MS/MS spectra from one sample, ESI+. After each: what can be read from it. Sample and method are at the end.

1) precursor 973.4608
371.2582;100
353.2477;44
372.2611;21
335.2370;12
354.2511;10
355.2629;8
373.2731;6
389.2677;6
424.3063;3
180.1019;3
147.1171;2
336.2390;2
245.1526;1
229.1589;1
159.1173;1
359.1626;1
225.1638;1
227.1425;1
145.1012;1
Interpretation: Ion formula C48H77O16S2+; adduct and structure open. Likely class: Steroids and steroid derivatives. Another ion of the same compound would help confirm this. RT = 3.6 min.
Peaks:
335.2370 C24H31O+
353.2477 C24H33O2+
355.2629 C24H35O2+
371.2582 C24H35O3+
373.2731 C24H37O3+
389.2677 C24H37O4+

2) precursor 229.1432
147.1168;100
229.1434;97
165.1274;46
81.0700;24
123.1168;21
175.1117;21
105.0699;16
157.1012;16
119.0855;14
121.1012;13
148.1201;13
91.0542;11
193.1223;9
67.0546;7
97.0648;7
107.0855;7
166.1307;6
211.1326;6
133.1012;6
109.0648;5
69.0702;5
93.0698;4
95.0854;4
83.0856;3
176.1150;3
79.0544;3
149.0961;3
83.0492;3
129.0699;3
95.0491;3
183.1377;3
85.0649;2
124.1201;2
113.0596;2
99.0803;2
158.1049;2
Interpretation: Ion formula C12H21O4+; adduct and structure open. RT = 3.5 min.
Peaks:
67.0546 C5H7+ loss of C7H14O4
69.0702 C5H9+ loss of C7H12O4
81.0700 C6H9+ loss of C6H12O4
91.0542 C7H7+ loss of C5H14O4
93.0698 C7H9+ loss of C5H12O4
97.0648 C6H9O+ loss of C6H12O3
105.0699 C8H9+ loss of C4H12O4
107.0855 C8H11+ loss of C4H10O4
109.0648 C7H9O+ loss of C5H12O3
119.0855 C9H11+ loss of C3H10O4
123.1168 C9H15+ loss of C3H6O4
147.1168 C11H15+ loss of CH6O4
157.1012 C12H13+ loss of H8O4
165.1274 C11H17O+ loss of CH2O2 + H2O
175.1117 C12H15O+ loss of 3 H2O
193.1223 C12H17O2+ loss of 2 H2O
211.1326 C12H19O3+ loss of H2O
229.1434 precursor

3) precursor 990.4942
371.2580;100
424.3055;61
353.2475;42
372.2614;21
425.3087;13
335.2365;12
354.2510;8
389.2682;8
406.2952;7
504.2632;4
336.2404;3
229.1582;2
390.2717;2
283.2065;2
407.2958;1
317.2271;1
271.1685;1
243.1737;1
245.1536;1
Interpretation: Ion formula C48H80NO16S2+; adduct and structure open. Likely class: Steroids and steroid derivatives. Another ion of the same compound would help confirm this. RT = 3.6 min.
Peaks:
335.2365 C24H31O+
353.2475 C24H33O2+
371.2580 C24H35O3+
389.2682 C24H37O4+
406.2952 C24H40NO4+

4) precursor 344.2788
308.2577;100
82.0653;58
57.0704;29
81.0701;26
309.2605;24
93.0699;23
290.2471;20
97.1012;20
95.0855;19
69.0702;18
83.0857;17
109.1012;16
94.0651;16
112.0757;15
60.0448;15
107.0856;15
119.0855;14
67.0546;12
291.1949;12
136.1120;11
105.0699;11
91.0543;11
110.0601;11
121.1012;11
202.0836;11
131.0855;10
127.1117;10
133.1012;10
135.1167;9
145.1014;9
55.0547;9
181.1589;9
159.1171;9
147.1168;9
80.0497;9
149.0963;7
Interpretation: Ion formula C19H38NO4+; adduct and structure open. RT = 3.3 min.
Peaks:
55.0547 C4H7+
57.0704 C4H9+
60.0448 C2H6NO+
67.0546 C5H7+
69.0702 C5H9+
80.0497 C5H6N+
81.0701 C6H9+
82.0653 C5H8N+
83.0857 C6H11+
91.0543 C7H7+
93.0699 C7H9+
94.0651 C6H8N+
95.0855 C7H11+
97.1012 C7H13+
105.0699 C8H9+
107.0856 C8H11+
109.1012 C8H13+
110.0601 C6H8NO+
112.0757 C6H10NO+
119.0855 C9H11+
127.1117 C8H15O+
131.0855 C10H11+
135.1167 C10H15+
136.1120 C9H14N+
145.1014 C11H13+ loss of C8H25NO4
147.1168 C11H15+ loss of C8H23NO4
149.0963 C10H13O+ loss of C9H25NO3
159.1171 C12H15+ loss of C7H23NO4
181.1589 C12H21O+ loss of C7H17NO3
290.2471 C19H32NO+ loss of 3 H2O
308.2577 C19H34NO2+ loss of 2 H2O

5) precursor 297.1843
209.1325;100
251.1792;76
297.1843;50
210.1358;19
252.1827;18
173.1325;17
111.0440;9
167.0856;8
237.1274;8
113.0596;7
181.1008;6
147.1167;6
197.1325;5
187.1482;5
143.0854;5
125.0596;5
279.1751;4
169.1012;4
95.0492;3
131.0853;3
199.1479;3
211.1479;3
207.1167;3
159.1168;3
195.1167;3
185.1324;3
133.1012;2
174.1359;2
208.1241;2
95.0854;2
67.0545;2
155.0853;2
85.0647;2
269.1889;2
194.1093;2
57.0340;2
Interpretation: C20H25O2+; most likely C20H24O2 as [M+H]+. No structure assigned. RT = 3.5 min.
Peaks:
111.0440 C6H7O2+ loss of C14H18
113.0596 C6H9O2+ loss of C14H16
125.0596 C7H9O2+ loss of C13H16
143.0854 C11H11+ loss of C9H14O2
147.1167 C11H15+ loss of C9H10O2
167.0856 C13H11+ loss of C7H14O2
173.1325 C13H17+ loss of C7H8O2
181.1008 C14H13+ loss of C6H12O2
187.1482 C14H19+ loss of C6H6O2
197.1325 C15H17+ loss of C5H8O2
209.1325 C16H17+ loss of C4H8O2
237.1274 C17H17O+ loss of C3H8O
251.1792 C19H23+ loss of CH2O2
279.1751 C20H23O+ loss of H2O
297.1843 precursor
Structure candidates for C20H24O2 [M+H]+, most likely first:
CC(C)c1ccc2c(c1)CCC1C3=C(CCC21C)C(=O)OC3 44%
none of these 56%

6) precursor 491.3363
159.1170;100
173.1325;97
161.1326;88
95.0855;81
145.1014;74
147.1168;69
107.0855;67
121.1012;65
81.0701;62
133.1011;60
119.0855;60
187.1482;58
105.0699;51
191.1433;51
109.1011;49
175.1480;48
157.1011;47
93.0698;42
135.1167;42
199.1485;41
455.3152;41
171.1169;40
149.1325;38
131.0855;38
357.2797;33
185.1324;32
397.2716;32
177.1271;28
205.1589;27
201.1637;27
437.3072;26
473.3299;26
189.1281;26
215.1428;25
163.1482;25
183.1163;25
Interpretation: Ion formula C29H47O6+; adduct and structure open. RT = 3.6 min.
Peaks:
81.0701 C6H9+
93.0698 C7H9+
95.0855 C7H11+
105.0699 C8H9+
107.0855 C8H11+
109.1011 C8H13+
119.0855 C9H11+
131.0855 C10H11+
135.1167 C10H15+
145.1014 C11H13+
147.1168 C11H15+
149.1325 C11H17+
157.1011 C12H13+
159.1170 C12H15+
161.1326 C12H17+
163.1482 C12H19+
171.1169 C13H15+
173.1325 C13H17+
175.1480 C13H19+
177.1271 C12H17O+
183.1163 C14H15+
185.1324 C14H17+
187.1482 C14H19+
189.1281 C13H17O+
191.1433 C13H19O+
199.1485 C15H19+
201.1637 C15H21+
205.1589 C14H21O+
215.1428 C15H19O+
357.2797 C24H37O2+ loss of C5H10O4
397.2716 C26H37O3+ loss of C3H10O3
437.3072 C29H41O3+ loss of 3 H2O
455.3152 C29H43O4+ loss of 2 H2O

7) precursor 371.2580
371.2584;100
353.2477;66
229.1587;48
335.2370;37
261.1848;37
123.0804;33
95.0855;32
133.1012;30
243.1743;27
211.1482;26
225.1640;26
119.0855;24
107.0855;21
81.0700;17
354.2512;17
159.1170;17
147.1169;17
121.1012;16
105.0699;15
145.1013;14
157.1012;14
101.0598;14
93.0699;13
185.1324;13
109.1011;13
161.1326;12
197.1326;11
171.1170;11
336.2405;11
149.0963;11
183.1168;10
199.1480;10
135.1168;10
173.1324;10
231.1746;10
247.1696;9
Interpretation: Ion formula C24H35O3+; adduct and structure open. Likely class: Steroids and steroid derivatives. Possibly formed in the source. RT = 3.5 min.
Peaks:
81.0700 C6H9+
93.0699 C7H9+
95.0855 C7H11+
101.0598 C5H9O2+
105.0699 C8H9+
107.0855 C8H11+
109.1011 C8H13+
119.0855 C9H11+
123.0804 C8H11O+
135.1168 C10H15+
145.1013 C11H13+
147.1169 C11H15+
149.0963 C10H13O+
157.1012 C12H13+
159.1170 C12H15+
161.1326 C12H17+
171.1170 C13H15+
173.1324 C13H17+ loss of C11H18O3
183.1168 C14H15+ loss of C10H20O3
185.1324 C14H17+ loss of C10H18O3
197.1326 C15H17+ loss of C9H18O3
199.1480 C15H19+ loss of C9H16O3
211.1482 C16H19+ loss of C8H16O3
225.1640 C17H21+ loss of C7H14O3
229.1587 C16H21O+ loss of C8H14O2
231.1746 C16H23O+ loss of C8H12O2
243.1743 C17H23O+ loss of C7H12O2
247.1696 C16H23O2+ loss of C8H12O
261.1848 C17H25O2+ loss of C7H10O
335.2370 C24H31O+ loss of 2 H2O
353.2477 C24H33O2+ loss of H2O
371.2584 precursor

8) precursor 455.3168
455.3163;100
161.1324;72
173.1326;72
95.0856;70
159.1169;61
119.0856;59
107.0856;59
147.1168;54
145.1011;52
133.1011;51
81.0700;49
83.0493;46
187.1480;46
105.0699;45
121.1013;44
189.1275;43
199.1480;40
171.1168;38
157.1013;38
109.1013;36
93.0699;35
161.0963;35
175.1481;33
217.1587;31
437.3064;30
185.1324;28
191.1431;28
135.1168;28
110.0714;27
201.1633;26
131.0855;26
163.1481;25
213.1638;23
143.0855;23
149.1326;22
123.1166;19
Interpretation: Ion formula C29H43O4+; adduct and structure open. RT = 3.4 min.
Peaks:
81.0700 C6H9+
83.0493 C5H7O+
93.0699 C7H9+
95.0856 C7H11+
105.0699 C8H9+
107.0856 C8H11+
109.1013 C8H13+
119.0856 C9H11+
123.1166 C9H15+
131.0855 C10H11+
135.1168 C10H15+
143.0855 C11H11+
145.1011 C11H13+
147.1168 C11H15+
149.1326 C11H17+
157.1013 C12H13+
159.1169 C12H15+
161.0963 C11H13O+
161.1324 C12H17+
163.1481 C12H19+
171.1168 C13H15+
173.1326 C13H17+
175.1481 C13H19+
185.1324 C14H17+
187.1480 C14H19+
189.1275 C13H17O+
191.1431 C13H19O+
199.1480 C15H19+
201.1633 C15H21+
213.1638 C16H21+
217.1587 C15H21O+
437.3064 C29H41O3+ loss of H2O
455.3163 precursor

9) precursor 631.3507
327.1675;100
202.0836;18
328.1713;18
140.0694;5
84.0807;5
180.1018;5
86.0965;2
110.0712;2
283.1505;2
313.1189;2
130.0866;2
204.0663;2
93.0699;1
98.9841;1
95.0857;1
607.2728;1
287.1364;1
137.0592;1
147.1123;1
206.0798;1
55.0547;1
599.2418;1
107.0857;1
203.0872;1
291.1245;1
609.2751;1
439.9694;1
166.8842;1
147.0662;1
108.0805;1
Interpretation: No confident match or formula. RT = 3.4 min

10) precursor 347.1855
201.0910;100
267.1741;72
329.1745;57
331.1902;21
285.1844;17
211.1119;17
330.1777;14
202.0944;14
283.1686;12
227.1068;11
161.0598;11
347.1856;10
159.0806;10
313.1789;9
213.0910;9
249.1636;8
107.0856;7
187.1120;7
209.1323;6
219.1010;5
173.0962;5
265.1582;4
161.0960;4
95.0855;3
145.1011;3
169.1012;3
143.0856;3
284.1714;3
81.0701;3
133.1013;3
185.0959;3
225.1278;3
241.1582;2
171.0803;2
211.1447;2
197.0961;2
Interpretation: Ion formula C20H27O5+; adduct and structure open. RT = 3.4 min.
Peaks:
107.0856 C8H11+
159.0806 C11H11O+ loss of C9H16O4
161.0598 C10H9O2+ loss of C10H18O3
173.0962 C12H13O+ loss of C8H14O4
187.1120 C13H15O+ loss of C7H12O4
201.0910 C13H13O2+ loss of C7H14O3
209.1323 C16H17+ loss of C4H10O5
211.1119 C15H15O+ loss of C5H12O4
213.0910 C14H13O2+ loss of C6H14O3
219.1010 C13H15O3+ loss of C7H12O2
227.1068 C15H15O2+ loss of C5H12O3
249.1636 C19H21+ loss of CH6O5
265.1582 C19H21O+ loss of CH6O4
267.1741 C19H23O+ loss of CH4O4
283.1686 C19H23O2+ loss of CH2O2 + H2O
285.1844 C19H25O2+ loss of CH2O3
329.1745 C20H25O4+ loss of H2O
347.1856 precursor

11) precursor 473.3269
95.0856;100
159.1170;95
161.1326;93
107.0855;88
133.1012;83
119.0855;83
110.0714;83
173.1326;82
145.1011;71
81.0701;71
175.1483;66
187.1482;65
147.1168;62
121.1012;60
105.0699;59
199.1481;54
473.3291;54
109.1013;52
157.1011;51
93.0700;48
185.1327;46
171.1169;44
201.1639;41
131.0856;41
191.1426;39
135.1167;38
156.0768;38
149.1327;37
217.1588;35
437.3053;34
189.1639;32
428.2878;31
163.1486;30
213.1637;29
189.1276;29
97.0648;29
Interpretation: Ion formula C29H45O5+; adduct and structure open. RT = 3.4 min.
Peaks:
81.0701 C6H9+
93.0700 C7H9+
95.0856 C7H11+
97.0648 C6H9O+
105.0699 C8H9+
107.0855 C8H11+
109.1013 C8H13+
119.0855 C9H11+
131.0856 C10H11+
135.1167 C10H15+
145.1011 C11H13+
147.1168 C11H15+
149.1327 C11H17+
157.1011 C12H13+
159.1170 C12H15+
161.1326 C12H17+
163.1486 C12H19+
171.1169 C13H15+
173.1326 C13H17+
175.1483 C13H19+
185.1327 C14H17+
187.1482 C14H19+
189.1276 C13H17O+
189.1639 C14H21+
191.1426 C13H19O+
199.1481 C15H19+
201.1639 C15H21+
213.1637 C16H21+
217.1588 C15H21O+
437.3053 C29H41O3+ loss of 2 H2O
473.3291 precursor

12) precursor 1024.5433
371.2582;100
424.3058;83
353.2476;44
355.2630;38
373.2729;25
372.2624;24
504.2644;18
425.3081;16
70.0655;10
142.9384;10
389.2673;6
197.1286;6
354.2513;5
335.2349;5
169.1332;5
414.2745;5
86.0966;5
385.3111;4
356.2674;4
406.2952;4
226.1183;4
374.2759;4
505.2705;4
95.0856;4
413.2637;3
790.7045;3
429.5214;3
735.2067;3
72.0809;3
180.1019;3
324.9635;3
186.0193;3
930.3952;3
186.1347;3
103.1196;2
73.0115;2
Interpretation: Not annotated. RT = 3.6 min

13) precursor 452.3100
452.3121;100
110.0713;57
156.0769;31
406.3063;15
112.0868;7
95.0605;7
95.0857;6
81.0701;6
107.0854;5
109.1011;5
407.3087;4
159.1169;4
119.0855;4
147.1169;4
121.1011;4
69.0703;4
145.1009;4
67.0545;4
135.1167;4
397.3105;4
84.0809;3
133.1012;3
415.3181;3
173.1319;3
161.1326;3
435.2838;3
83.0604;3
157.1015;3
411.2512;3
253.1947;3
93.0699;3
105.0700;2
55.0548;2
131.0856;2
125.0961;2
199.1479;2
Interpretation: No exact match. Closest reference: His-CA, CC(CCC(=O)NC(Cc1c[nH]cn1)C(=O)O)C1CCC2C3C(O)CC4CC(O)CCC4(C)C3CC(O)C12C ([M+H-H2O]+ 528.3432), shifted by -76.0313 (-C6H4). (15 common, 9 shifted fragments) That gives C24H42N3O5+. The scaffold is a hypothesis. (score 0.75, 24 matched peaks). RT = 3.5 min.
Peaks:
55.0548 C4H7+
67.0545 C5H7+
69.0703 C5H9+
81.0701 C6H9+
83.0604 C4H7N2+
93.0699 C7H9+
95.0605 C5H7N2+
95.0857 C7H11+
105.0700 C8H9+
107.0854 C8H11+
109.1011 C8H13+
110.0713 C5H8N3+
112.0868 C5H10N3+
119.0855 C9H11+
125.0961 C8H13O+
131.0856 C10H11+
135.1167 C10H15+
145.1009 C11H13+
147.1169 C11H15+
156.0769 C6H10N3O2+
157.1015 C12H13+
159.1169 C12H15+
161.1326 C12H17+
199.1479 C15H19+
452.3121 precursor

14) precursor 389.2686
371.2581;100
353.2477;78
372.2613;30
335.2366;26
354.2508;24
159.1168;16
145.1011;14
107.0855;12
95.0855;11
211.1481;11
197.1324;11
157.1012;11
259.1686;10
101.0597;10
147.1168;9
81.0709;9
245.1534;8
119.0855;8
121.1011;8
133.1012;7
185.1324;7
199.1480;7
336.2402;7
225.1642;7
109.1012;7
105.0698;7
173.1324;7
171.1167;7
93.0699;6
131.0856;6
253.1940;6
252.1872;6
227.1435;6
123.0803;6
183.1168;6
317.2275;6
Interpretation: Ion formula C24H37O4+; adduct and structure open. Likely class: Steroids and steroid derivatives. RT = 3.6 min.
Peaks:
93.0699 C7H9+
95.0855 C7H11+
101.0597 C5H9O2+
105.0698 C8H9+
107.0855 C8H11+
109.1012 C8H13+
119.0855 C9H11+
123.0803 C8H11O+
131.0856 C10H11+
145.1011 C11H13+
147.1168 C11H15+
157.1012 C12H13+
159.1168 C12H15+
171.1167 C13H15+
173.1324 C13H17+
183.1168 C14H15+
185.1324 C14H17+
197.1324 C15H17+ loss of C9H20O4
199.1480 C15H19+ loss of C9H18O4
211.1481 C16H19+ loss of C8H18O4
225.1642 C17H21+ loss of C7H16O4
227.1435 C16H19O+ loss of C8H18O3
245.1534 C16H21O2+ loss of C8H16O2
253.1940 C19H25+ loss of C5H12O4
259.1686 C17H23O2+ loss of C7H14O2
317.2275 C24H29+ loss of H8O4
335.2366 C24H31O+ loss of 3 H2O
353.2477 C24H33O2+ loss of 2 H2O
371.2581 C24H35O3+ loss of H2O
Structure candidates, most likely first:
3beta-Hydroxy-11-oxo-5beta-chol-8-en-24-oic Acid, CC(CCC(=O)O)C1CCC2C3=C(C(=O)CC21C)C1(C)CCC(O)CC1CC3 as [M+H]+ 4%
3,12-Diketocholanic acid, CC(CCC(=O)O)C1CCC2C3CCC4CC(=O)CCC4(C)C3CC(=O)C12C as [M+H]+ 4%
3beta,7alpha,12alpha-Trihydroxychol-5-en-24-oic Acid, CC(CCC(=O)O)C1CCC2C3C(O)C=C4CC(O)CCC4(C)C3CC(O)C12C as [M+H-H2O]+ 3%
none of these 89%

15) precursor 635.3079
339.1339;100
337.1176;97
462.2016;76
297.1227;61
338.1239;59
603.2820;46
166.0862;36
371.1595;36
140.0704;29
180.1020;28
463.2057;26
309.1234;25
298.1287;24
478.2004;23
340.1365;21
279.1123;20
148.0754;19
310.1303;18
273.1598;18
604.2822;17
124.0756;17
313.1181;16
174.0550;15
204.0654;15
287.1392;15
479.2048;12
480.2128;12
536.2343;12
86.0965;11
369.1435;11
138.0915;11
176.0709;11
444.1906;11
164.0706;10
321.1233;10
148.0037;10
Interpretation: C34H43N4O8+; most likely C34H42N4O8 as [M+H]+. No structure assigned. Likely class: Tetrapyrroles and derivatives. RT = 3.4 min.
Peaks:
86.0965 C5H12N+
124.0756 C7H10NO+
138.0915 C8H12NO+
140.0704 C7H10NO2+
148.0754 C9H10NO+
164.0706 C9H10NO2+
166.0862 C9H12NO2+
174.0550 C10H8NO2+
176.0709 C10H10NO2+
180.1020 C10H14NO2+
204.0654 C11H10NO3+
273.1598 C16H21N2O2+
279.1123 C17H15N2O2+
287.1392 C16H19N2O3+
297.1227 C17H17N2O3+
309.1234 C18H17N2O3+
310.1303 C15H20NO6+
313.1181 C17H17N2O4+
321.1233 C19H17N2O3+
337.1176 C19H17N2O4+
338.1239 C16H20NO7+
339.1339 C19H19N2O4+
369.1435 C20H21N2O5+
371.1595 C20H23N2O5+
444.1906 C26H26N3O4+ loss of C8H17NO4
462.2016 C26H28N3O5+ loss of C8H15NO3
478.2004 C31H28NO4+ loss of C3H15N3O4
479.2048 C28H31O7+ loss of C6H12N4O
480.2128 C26H30N3O6+ loss of C8H13NO2
603.2820 C33H39N4O7+ loss of CH4O
Structure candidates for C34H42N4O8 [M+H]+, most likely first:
CCC1=C(C)C(Cc2[nH]c(C3c4[nH]c(CC5NC(=O)C(C)=C5CCO)c(C)c4C(=O)C3C(=O)OC)c(CCC(=O)O)c2C)NC1=O (in silico) 12%
none of these 88%

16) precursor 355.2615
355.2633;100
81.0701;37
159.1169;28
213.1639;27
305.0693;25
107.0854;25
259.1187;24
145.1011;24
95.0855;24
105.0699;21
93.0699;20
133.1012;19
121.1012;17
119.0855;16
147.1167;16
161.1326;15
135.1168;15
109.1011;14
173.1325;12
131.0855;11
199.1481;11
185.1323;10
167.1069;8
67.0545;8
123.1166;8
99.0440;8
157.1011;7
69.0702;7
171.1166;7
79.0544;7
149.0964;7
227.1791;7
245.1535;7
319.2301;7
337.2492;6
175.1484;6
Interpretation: Ion formula probably C24H35O2+. RT = 3.5 min.
Peaks:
67.0545 C5H7+
69.0702 C5H9+
79.0544 C6H7+
81.0701 C6H9+
93.0699 C7H9+
95.0855 C7H11+
99.0440 C5H7O2+
105.0699 C8H9+
107.0854 C8H11+
109.1011 C8H13+
119.0855 C9H11+
123.1166 C9H15+
131.0855 C10H11+
135.1168 C10H15+
145.1011 C11H13+
147.1167 C11H15+
149.0964 C10H13O+
157.1011 C12H13+ loss of C12H22O2
159.1169 C12H15+ loss of C12H20O2
161.1326 C12H17+ loss of C12H18O2
167.1069 C10H15O2+ loss of C14H20
171.1166 C13H15+ loss of C11H20O2
173.1325 C13H17+ loss of C11H18O2
175.1484 C13H19+ loss of C11H16O2
185.1323 C14H17+ loss of C10H18O2
199.1481 C15H19+ loss of C9H16O2
213.1639 C16H21+ loss of C8H14O2
227.1791 C17H23+ loss of C7H12O2
245.1535 C16H21O2+ loss of C8H14
355.2633 precursor

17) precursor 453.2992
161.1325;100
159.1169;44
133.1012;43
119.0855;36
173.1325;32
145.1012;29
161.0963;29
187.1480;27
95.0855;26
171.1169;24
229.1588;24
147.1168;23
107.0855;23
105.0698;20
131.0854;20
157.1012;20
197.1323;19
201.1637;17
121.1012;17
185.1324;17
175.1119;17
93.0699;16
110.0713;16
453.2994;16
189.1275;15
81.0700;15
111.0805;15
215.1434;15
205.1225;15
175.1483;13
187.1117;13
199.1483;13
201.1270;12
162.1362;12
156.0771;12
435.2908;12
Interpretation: Ion formula C29H41O4+; adduct and structure open. RT = 3.6 min.
Peaks:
81.0700 C6H9+
93.0699 C7H9+
95.0855 C7H11+
105.0698 C8H9+
107.0855 C8H11+
111.0805 C7H11O+
119.0855 C9H11+
131.0854 C10H11+
145.1012 C11H13+
147.1168 C11H15+
157.1012 C12H13+
159.1169 C12H15+
161.0963 C11H13O+
161.1325 C12H17+
171.1169 C13H15+
173.1325 C13H17+
175.1119 C12H15O+
175.1483 C13H19+
185.1324 C14H17+
187.1117 C13H15O+
187.1480 C14H19+
189.1275 C13H17O+
197.1323 C15H17+
199.1483 C15H19+
201.1270 C14H17O+
201.1637 C15H21+
205.1225 C13H17O2+
215.1434 C15H19O+
229.1588 C16H21O+
435.2908 C29H39O3+ loss of H2O
453.2994 precursor

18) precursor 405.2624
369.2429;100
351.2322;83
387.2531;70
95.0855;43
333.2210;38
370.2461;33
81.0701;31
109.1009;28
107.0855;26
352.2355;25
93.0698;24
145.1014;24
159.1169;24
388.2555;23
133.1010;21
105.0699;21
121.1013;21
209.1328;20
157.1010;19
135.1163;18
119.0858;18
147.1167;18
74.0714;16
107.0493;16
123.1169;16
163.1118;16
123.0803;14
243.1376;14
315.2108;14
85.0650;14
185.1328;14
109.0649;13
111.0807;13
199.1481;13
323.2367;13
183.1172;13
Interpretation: Ion formula C24H37O5+; adduct and structure open. Likely class: Steroids and steroid derivatives. RT = 3.4 min.
Peaks:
81.0701 C6H9+
85.0650 C5H9O+
93.0698 C7H9+
95.0855 C7H11+
105.0699 C8H9+
107.0493 C7H7O+
107.0855 C8H11+
109.0649 C7H9O+
109.1009 C8H13+
111.0807 C7H11O+
119.0858 C9H11+
123.0803 C8H11O+
123.1169 C9H15+
135.1163 C10H15+
145.1014 C11H13+
147.1167 C11H15+
157.1010 C12H13+
159.1169 C12H15+
163.1118 C11H15O+
183.1172 C14H15+
185.1328 C14H17+
199.1481 C15H19+
209.1328 C16H17+ loss of C8H20O5
243.1376 C16H19O2+ loss of C8H18O3
315.2108 C24H27+ loss of H10O5
323.2367 C23H31O+ loss of CH6O4
333.2210 C24H29O+ loss of H8O4
351.2322 C24H31O2+ loss of 3 H2O
369.2429 C24H33O3+ loss of 2 H2O
387.2531 C24H35O4+ loss of H2O

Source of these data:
Source: Mus musculus
Instrument: Q Exactive
Preparation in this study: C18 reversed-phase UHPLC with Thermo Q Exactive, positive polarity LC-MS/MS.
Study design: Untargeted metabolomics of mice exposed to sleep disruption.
Treatment: sleep disruption (group not specified)
Strain: C57BL/6N
Method: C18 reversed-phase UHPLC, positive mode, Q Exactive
Dataset: ONR MouseStudy
Accession: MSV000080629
